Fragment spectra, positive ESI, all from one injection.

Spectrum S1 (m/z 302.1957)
121.101; 6 <C9H13+>
123.081; 5 <C8H11O+>
189.127; 9 <C13H17O+>
199.112; 5 <C14H15O+>
207.138; 19 <C13H19O2+ (C2H9NO3 lost)>
217.122; 32 <C14H17O2+ (CH11NO3 lost)>
235.133; 81 <C14H19O3+ (CH9NO2 lost)>
253.143; 100 <C14H21O4+ (CH7NO lost)>
261.109; 5
285.170; 8 <C15H25O5+ (NH3 lost)>
-> Composition C15H28NO5+; not identified further. It comes off at 426 s.

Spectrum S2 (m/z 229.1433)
109.102; 15 <C8H13+>
133.101; 32 <C10H13+ (C2H8O4 lost)>
151.112; 51 <C10H15O+ (C2H6O3 lost)>
179.107; 100 <C11H15O2+ (CH6O2 lost)>
183.138; 12 <C11H19O2+ (CH2O2 lost)>
197.117; 11 <C11H17O3+ (CH4O lost)>
211.133; 18 <C12H19O3+ (H2O lost)>
215.128; 27 <C11H19O4+ (CH2 lost)>
215.838; 17
229.143; 16 <C12H21O4+ precursor>
-> Ion C12H21O4+, likely [M+H]+ of C12H20O4; structure open. It comes off at 428 s.

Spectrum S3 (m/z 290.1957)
159.117; 29 <C12H15+>
177.127; 100 <C12H17O+>
183.102; 41
195.138; 75 <C12H19O2+ (C2H9NO3 lost)>
205.122; 33 <C13H17O2+ (CH11NO3 lost)>
209.154; 78 <C13H21O2+ (CH7NO3 lost)>
223.133; 55 <C13H19O3+ (CH9NO2 lost)>
237.148; 30 <C14H21O3+ (2 H2O + NH3 lost)>
241.143; 48 <C13H21O4+ (CH7NO lost)>
255.159; 35 <C14H23O4+ (H2O + NH3 lost)>
-> Ion C14H28NO5+, likely [M+NH4]+ of C14H24O5; structure open. It comes off at 428 s.

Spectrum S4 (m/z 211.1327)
95.050; 49 <C6H7O+>
101.024; 31
133.101; 34 <C10H13+ (C2H6O3 lost)>
137.096; 55 <C9H13O+ (C3H6O2 lost)>
147.117; 32 <C11H15+ (CH2O2 + H2O lost)>
151.112; 47 <C10H15O+ (C2H4O2 lost)>
165.127; 42 <C11H17O+ (CH2O2 lost)>
179.107; 75 <C11H15O2+ (CH4O lost)>
193.122; 51 <C12H17O2+ (H2O lost)>
211.133; 100 <C12H19O3+ precursor>
-> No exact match. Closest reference: Methyl jasmonate, CCC=CCC1C(=O)CCC1CC(=O)OC ([M+H]+ 225.1485), shifted by -14.0157 (-CH2). So [M+H]+ of C12H18O3. Likely change: one CH2 fewer (demethylated form or lower homolog). The link is tentative. It comes off at 432 s.

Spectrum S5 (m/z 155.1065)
67.055; 26 <C5H7+ (C4H8O2 lost)>
72.938; 4
81.070; 3
90.948; 2
95.086; 4
109.101; 100 <C8H13+ (CH2O2 lost)>
113.964; 12
131.974; 6
137.096; 6 <C9H13O+ (H2O lost)>
155.107; 17 <C9H15O2+ precursor>
-> Ion C9H15O2+, likely [M+H]+ of C9H14O2; structure open. It comes off at 432 s.

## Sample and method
Organism listed for the study: Synechococcus and Environmental
Mass spectrometer: Q-Exactive HF
Preparation in this study: DOM extracted on PPL solid phase; LC-MS/MS on Q-Exactive HF in positive mode, data-dependent MS2.
Sample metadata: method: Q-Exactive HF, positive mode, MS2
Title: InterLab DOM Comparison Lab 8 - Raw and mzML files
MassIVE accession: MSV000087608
